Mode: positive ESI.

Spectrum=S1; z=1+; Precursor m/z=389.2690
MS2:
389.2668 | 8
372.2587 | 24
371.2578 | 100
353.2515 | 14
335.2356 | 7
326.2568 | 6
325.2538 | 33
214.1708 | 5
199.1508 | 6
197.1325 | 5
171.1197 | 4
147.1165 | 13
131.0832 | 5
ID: Composition C24H37O4+; not identified further. Likely class: Steroids and steroid derivatives. (p = 1.00). It comes off at 5.1 min.
Peak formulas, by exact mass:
- 147.1165 C11H15+
- 197.1325 C15H17+ (loss of C9H20O4)
- 325.2538 C23H33O+ (loss of CH2O2 + H2O)
- 335.2356 C24H31O+ (loss of 3 H2O)
- 371.2578 C24H35O3+ (loss of H2O)
- 389.2668 C24H37O4+ (precursor)

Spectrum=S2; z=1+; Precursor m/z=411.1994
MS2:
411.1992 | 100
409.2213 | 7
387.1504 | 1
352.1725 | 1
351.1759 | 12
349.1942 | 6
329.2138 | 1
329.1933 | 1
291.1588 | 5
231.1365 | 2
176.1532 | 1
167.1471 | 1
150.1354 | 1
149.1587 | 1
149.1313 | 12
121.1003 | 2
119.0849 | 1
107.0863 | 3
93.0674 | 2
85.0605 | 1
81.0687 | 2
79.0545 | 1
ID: Ion C19H32NaO8+, likely [M+Na]+ of C19H32O8; structure open. Likely class: Carboxylic acids and derivatives. (p = 0.95). It comes off at 5.3 min.
Peak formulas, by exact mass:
- 79.0545 C6H7+
- 107.0863 C8H11+
- 119.0849 C9H11+
- 121.1003 C9H13+
- 149.1313 C11H17+
- 231.1365 C13H20NaO2+ (loss of C6H12O6)
- 291.1588 C17H23O4+ (loss of C2H9NaO4)
- 351.1759 C17H28NaO6+ (loss of C2H4O2)
- 411.1992 C19H32NaO8+ (precursor)

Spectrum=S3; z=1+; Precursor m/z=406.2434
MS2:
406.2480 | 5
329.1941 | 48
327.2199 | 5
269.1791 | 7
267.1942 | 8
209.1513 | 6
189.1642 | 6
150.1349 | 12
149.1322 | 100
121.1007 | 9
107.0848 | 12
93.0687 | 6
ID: Ion C19H36NO8+, likely [M+NH4]+ of C19H32O8; structure open. Likely class: Carboxylic acids and derivatives. (p = 0.96). It comes off at 5.2 min.
Peak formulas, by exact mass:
- 93.0687 C7H9+
- 107.0848 C8H11+
- 121.1007 C9H13+
- 149.1322 C11H17+
- 189.1642 C14H21+
- 267.1942 C16H27O3+ (loss of C3H9NO5)
- 329.1941 C17H29O6+ (loss of C2H7NO2)

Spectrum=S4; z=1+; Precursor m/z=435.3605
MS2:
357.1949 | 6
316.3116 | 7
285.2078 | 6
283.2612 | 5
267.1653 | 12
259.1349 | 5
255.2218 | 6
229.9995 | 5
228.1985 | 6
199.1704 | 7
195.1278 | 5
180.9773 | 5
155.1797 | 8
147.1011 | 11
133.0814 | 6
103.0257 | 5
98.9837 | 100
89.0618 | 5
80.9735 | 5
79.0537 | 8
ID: Tris(2-ethylhexyl)phosphate, CCCCC(CC)COP(=O)(OCC(CC)CCCC)OCC(CC)CCCC or a close isomer (C24H51O4P, [M+H]+). Likely class: Organic phosphoric acids and derivatives. (p = 0.95). It comes off at 7.9 min.
Ranked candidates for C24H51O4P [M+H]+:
- Tris(2-ethylhexyl)phosphate, CCCCC(CC)COP(=O)(OCC(CC)CCCC)OCC(CC)CCCC (44%)
- something else (56%)
Peak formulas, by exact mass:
- 79.0537 C6H7+
- 80.9735 H2O3P+
- 98.9837 H4O4P+
- 155.1797 C11H23+

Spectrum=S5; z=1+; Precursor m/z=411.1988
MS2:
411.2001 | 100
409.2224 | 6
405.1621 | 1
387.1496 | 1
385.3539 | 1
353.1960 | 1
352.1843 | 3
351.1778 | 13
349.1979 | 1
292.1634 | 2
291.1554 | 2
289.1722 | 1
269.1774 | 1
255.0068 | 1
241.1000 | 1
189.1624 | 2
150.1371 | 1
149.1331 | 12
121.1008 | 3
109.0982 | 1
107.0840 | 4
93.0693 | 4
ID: Ion C19H32NaO8+, likely [M+Na]+ of C19H32O8; structure open. Likely class: Carboxylic acids and derivatives. (p = 0.96). It comes off at 5.2 min.
Peak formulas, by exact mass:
- 93.0693 C7H9+
- 121.1008 C9H13+
- 149.1331 C11H17+
- 189.1624 C14H21+
- 291.1554 C15H24NaO4+ (loss of C4H8O4)
- 349.1979 C18H30NaO5+ (loss of CH2O3)
- 351.1778 C17H28NaO6+ (loss of C2H4O2)
- 353.1960 C19H29O6+ (loss of H3NaO2)
- 411.2001 C19H32NaO8+ (precursor)

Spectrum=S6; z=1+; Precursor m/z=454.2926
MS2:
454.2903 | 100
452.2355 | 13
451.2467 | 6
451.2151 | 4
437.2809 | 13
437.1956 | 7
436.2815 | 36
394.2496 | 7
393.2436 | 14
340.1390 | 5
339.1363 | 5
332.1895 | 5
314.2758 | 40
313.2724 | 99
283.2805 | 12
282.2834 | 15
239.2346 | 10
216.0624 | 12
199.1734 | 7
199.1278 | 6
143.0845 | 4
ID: Fragments are those of a lysophosphatidylethanolamine. Mass fits LPE 16:0, C21H44NO7P, as [M+H]+. It comes off at 5.8 min.
Peak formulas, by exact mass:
- 143.0845 C11H11+
- 216.0624 C5H15NO6P+
- 313.2724 C19H37O3+ (loss of C2H8NO4P)
- 436.2815 C21H43NO6P+ (loss of H2O)
- 454.2903 C21H45NO7P+ (precursor)

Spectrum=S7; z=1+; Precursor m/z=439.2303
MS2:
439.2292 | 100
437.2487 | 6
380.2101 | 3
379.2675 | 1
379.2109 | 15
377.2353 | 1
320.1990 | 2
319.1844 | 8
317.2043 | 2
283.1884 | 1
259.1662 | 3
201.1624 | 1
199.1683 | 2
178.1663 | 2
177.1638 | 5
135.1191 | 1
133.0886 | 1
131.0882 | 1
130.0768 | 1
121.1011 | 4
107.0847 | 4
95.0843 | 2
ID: Ion C21H36NaO8+, likely [M+Na]+ of C21H36O8; structure open. Likely class: Carboxylic acids and derivatives. (p = 0.95). It comes off at 5.7 min.
Peak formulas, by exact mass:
- 107.0847 C8H11+
- 121.1011 C9H13+
- 177.1638 C13H21+
- 199.1683 C12H23O2+
- 201.1624 C15H21+
- 259.1662 C15H24NaO2+ (loss of C6H12O6)
- 320.1990 C19H28O4+•
- 379.2109 C21H31O6+ (loss of H5NaO2)
- 439.2292 C21H36NaO8+ (precursor)

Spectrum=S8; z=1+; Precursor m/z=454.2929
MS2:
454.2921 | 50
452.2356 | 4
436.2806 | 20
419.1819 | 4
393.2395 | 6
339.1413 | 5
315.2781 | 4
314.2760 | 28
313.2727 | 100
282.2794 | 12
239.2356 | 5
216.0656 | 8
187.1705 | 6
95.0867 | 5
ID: lysophosphatidylethanolamine; LPE 16:0; C21H44NO7P; [M+H]+. It comes off at 5.8 min.
Peak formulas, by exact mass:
- 239.2356 C16H31O+
- 282.2794 C18H36NO+ (loss of C3H9O6P)
- 313.2727 C19H37O3+ (loss of C2H8NO4P)
- 393.2395 C19H38O6P+ (loss of C2H7NO)
- 436.2806 C21H43NO6P+ (loss of H2O)
- 454.2921 C21H45NO7P+ (precursor)

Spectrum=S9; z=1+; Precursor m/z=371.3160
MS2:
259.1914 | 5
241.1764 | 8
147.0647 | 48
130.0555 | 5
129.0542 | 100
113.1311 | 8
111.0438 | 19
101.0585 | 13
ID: [M+H]+ of C22H42O4. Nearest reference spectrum Di(2-ethylhexyl) adipate, CCCCC(CC)COC(=O)CCCCC(=O)OCC(CC)CCCC; the fit is partial, so an isomer is as likely. (Fatty Acyls). It comes off at 8.4 min.
Peak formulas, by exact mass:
- 101.0585 C5H9O2+
- 111.0438 C6H7O2+
- 129.0542 C6H9O3+
- 147.0647 C6H11O4+
- 259.1914 C14H27O4+ (loss of C8H16)

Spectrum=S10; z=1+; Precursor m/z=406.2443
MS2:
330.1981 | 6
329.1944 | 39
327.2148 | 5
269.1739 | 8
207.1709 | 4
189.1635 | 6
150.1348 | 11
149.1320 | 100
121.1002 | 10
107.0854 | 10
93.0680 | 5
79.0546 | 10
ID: Ion C19H36NO8+, likely [M+NH4]+ of C19H32O8; structure open. Likely class: Carboxylic acids and derivatives. (p = 0.97). It comes off at 5.2 min.
Peak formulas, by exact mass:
- 79.0546 C6H7+
- 107.0854 C8H11+
- 121.1002 C9H13+
- 149.1320 C11H17+
- 189.1635 C14H21+
- 269.1739 C15H25O4+ (loss of C4H11NO4)
- 327.2148 C18H31O5+ (loss of CH5NO3)
- 329.1944 C17H29O6+ (loss of C2H7NO2)

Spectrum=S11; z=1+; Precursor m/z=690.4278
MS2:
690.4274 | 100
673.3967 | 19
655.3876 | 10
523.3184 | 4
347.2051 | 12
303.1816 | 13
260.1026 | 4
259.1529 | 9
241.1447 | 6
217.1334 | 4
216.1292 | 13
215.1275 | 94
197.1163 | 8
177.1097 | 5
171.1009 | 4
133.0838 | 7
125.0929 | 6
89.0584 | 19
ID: Ion C31H64NO15+, likely [M+NH4]+ of C31H60O15; structure open. (p = 0.92). It comes off at 3.9 min.
Ranked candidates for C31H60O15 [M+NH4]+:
- O=C(O)CCCCCCCC(=O)OCCOCCOCCOCCOCCOCCOCCOCCOCCOCCOCCO (in silico) (19%)
- something else (81%)
Peak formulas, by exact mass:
- 171.1009 C9H15O3+
- 197.1163 C11H17O3+
- 215.1275 C11H19O4+
- 259.1529 C13H23O5+
- 303.1816 C18H25NO3+•
- 347.2051 C17H31O7+
- 655.3876 C31H59O14+ (loss of H2O + NH3)
- 673.3967 C31H61O15+ (loss of NH3)
- 690.4274 C31H64NO15+ (precursor)

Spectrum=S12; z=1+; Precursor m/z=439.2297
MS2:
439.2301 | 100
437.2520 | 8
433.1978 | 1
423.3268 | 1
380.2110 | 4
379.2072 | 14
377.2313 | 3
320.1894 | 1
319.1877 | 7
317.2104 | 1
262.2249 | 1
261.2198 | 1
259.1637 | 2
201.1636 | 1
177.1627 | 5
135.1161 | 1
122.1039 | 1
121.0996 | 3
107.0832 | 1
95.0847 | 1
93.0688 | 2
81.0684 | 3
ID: Ion C21H36NaO8+, likely [M+Na]+ of C21H36O8; structure open. Likely class: Carboxylic acids and derivatives. (p = 0.95). It comes off at 5.7 min.
Peak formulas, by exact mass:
- 93.0688 C7H9+
- 95.0847 C7H11+
- 135.1161 C10H15+
- 177.1627 C13H21+
- 201.1636 C15H21+
- 317.2104 C20H29O3+ (loss of CH7NaO5)
- 319.1877 C17H28NaO4+ (loss of C4H8O4)
- 377.2313 C20H34NaO5+ (loss of CH2O3)
- 379.2072 C19H32NaO6+ (loss of C2H4O2)
- 439.2301 C21H36NaO8+ (precursor)

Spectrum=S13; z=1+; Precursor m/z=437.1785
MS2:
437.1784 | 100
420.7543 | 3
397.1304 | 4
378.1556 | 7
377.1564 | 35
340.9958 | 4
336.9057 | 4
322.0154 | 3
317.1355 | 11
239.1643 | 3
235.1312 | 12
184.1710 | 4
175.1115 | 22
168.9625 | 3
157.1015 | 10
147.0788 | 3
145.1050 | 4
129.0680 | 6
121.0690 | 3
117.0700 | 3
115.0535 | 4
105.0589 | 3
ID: Composition C20H30NaO9+; not identified further. (p = 0.93). It comes off at 4.2 min.
Peak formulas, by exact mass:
- 115.0535 C9H7+
- 117.0700 C9H9+
- 157.1015 C12H13+
- 175.1115 C12H15O+
- 239.1643 C14H23O3+ (loss of C6H7NaO6)
- 317.1355 C16H22NaO5+ (loss of C4H8O4)
- 377.1564 C18H26NaO7+ (loss of C2H4O2)
- 437.1784 C20H30NaO9+ (precursor)

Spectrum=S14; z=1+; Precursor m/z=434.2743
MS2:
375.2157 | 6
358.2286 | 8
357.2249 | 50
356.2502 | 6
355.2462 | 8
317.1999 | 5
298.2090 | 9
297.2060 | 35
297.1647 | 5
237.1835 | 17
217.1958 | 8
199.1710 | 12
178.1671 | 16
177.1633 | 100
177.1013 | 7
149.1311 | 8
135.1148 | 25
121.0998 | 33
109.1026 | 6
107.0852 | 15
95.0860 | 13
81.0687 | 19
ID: Ion C21H40NO8+, likely [M+NH4]+ of C21H36O8; structure open. Likely class: Carboxylic acids and derivatives. (p = 0.96). It comes off at 5.7 min.
Ranked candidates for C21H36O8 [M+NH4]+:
- [7-acetyloxy-4,4-bis(3-acetyloxypropyl)heptyl] acetate, CC(=O)OCCCC(CCCOC(C)=O)(CCCOC(C)=O)CCCOC(C)=O (7%)
- [(2S,3S,4R)-2,3,4-triacetyloxytridecyl] acetate, CCCCCCCCCC(OC(C)=O)C(OC(C)=O)C(COC(C)=O)OC(C)=O (5%)
- something else (88%)
Peak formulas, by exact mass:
- 81.0687 C6H9+
- 95.0860 C7H11+
- 107.0852 C8H11+
- 177.1633 C13H21+
- 217.1958 C16H25+
- 237.1835 C15H25O2+ (loss of C6H15NO6)
- 297.2060 C17H29O4+ (loss of C4H11NO4)
- 355.2462 C20H35O5+ (loss of CH5NO3)
- 357.2249 C19H33O6+ (loss of C2H7NO2)

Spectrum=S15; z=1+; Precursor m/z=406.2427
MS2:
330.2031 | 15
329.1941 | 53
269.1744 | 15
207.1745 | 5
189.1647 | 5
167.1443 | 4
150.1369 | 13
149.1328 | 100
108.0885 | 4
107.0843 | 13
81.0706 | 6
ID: Ion C19H36NO8+, likely [M+NH4]+ of C19H32O8; structure open. Likely class: Carboxylic acids and derivatives. (p = 0.97). It comes off at 5.3 min.
Peak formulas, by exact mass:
- 81.0706 C6H9+
- 149.1328 C11H17+
- 207.1745 C14H23O+ (loss of C5H13NO7)
- 269.1744 C15H25O4+ (loss of C4H11NO4)
- 329.1941 C17H29O6+ (loss of C2H7NO2)

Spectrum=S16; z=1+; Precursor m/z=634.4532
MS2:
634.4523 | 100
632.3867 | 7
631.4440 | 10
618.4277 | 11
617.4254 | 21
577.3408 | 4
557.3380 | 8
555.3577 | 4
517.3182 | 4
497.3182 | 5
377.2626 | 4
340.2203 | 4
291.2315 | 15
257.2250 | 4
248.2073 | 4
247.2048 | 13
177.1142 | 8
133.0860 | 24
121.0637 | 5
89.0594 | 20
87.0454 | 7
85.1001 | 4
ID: Composition C33H64NO10+; not identified further. Likely class: Phenol ethers. (p = 1.00). It comes off at 6.4 min.
Peak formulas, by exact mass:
- 85.1001 C6H13+
- 89.0594 C4H9O2+
- 121.0637 C8H9O+
- 247.2048 C17H27O+
- 257.2250 C19H29+
- 291.2315 C19H31O2+
- 617.4254 C33H61O10+ (loss of NH3)
- 634.4523 C33H64NO10+ (precursor)

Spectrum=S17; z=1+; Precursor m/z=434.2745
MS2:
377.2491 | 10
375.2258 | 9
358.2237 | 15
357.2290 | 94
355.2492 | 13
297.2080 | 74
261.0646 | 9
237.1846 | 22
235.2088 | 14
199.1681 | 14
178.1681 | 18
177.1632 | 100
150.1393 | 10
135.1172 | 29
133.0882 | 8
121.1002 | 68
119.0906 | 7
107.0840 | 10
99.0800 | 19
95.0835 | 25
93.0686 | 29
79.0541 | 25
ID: Composition C21H40NO8+; not identified further. Likely class: Carboxylic acids and derivatives. (p = 1.00). It comes off at 5.7 min.
Peak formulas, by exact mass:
- 79.0541 C6H7+
- 99.0800 C6H11O+
- 121.1002 C9H13+
- 135.1172 C10H15+
- 177.1632 C13H21+
- 199.1681 C12H23O2+
- 237.1846 C15H25O2+ (loss of C6H15NO6)
- 297.2080 C20H27NO+•
- 355.2492 C20H35O5+ (loss of CH5NO3)
- 358.2237 C18H32NO6+ (loss of C3H8O2)

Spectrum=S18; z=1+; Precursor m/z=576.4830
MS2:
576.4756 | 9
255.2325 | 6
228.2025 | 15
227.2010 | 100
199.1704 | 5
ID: Composition C32H66NO7+; not identified further. This ion alone may not settle the call. (p = 0.93). It comes off at 9.2 min.
Peak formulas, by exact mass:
- 227.2010 C14H27O2+
- 255.2325 C16H31O2+
- 576.4756 C32H66NO7+ (precursor)

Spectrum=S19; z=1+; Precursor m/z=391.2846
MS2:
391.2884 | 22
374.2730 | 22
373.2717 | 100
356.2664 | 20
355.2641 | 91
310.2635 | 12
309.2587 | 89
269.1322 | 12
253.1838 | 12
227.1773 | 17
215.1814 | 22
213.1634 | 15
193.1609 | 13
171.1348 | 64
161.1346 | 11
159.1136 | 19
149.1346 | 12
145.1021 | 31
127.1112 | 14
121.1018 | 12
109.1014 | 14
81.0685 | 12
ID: Composition C24H39O4+; not identified further. Likely class: Steroids and steroid derivatives. (p = 1.00). It comes off at 5.1 min.
Peak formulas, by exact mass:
- 109.1014 C8H13+
- 121.1018 C9H13+
- 127.1112 C8H15O+
- 213.1634 C16H21+ (loss of C8H18O4)
- 309.2587 C23H33+ (loss of CH6O4)
- 355.2641 C24H35O2+ (loss of 2 H2O)
- 373.2717 C24H37O3+ (loss of H2O)

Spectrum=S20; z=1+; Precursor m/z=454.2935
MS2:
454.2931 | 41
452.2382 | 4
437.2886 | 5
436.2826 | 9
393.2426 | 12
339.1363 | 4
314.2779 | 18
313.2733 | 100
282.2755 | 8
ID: lysophosphatidylethanolamine; LPE 16:0; C21H44NO7P; [M+H]+. It comes off at 5.8 min.
Peak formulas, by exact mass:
- 313.2733 C19H37O3+ (loss of C2H8NO4P)
- 436.2826 C21H43NO6P+ (loss of H2O)
- 454.2931 C21H45NO7P+ (precursor)

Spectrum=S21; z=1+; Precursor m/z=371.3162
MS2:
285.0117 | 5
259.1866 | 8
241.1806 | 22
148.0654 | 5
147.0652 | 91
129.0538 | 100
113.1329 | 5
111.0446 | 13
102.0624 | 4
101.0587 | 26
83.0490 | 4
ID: Tentative: Di(2-ethylhexyl) adipate (C22H42O4, [M+H]+), CCCCC(CC)COC(=O)CCCCC(=O)OCC(CC)CCCC, or a close isomer. Belongs to Fatty Acyls. It comes off at 8.4 min.
Peak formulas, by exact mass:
- 101.0587 C5H9O2+
- 111.0446 C6H7O2+
- 129.0538 C6H9O3+
- 147.0652 C6H11O4+
- 241.1806 C14H25O3+ (loss of C8H18O)

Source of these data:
Organism: Homo sapiens
Acquired on: maXis impact HD
Method: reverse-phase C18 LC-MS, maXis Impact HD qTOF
Extract: 90% ethanol-water
Material: stool (fecal swab)
Project: American Gut Phase 1 - Metabolomics
Keywords: human, stool, fecal, metabolome
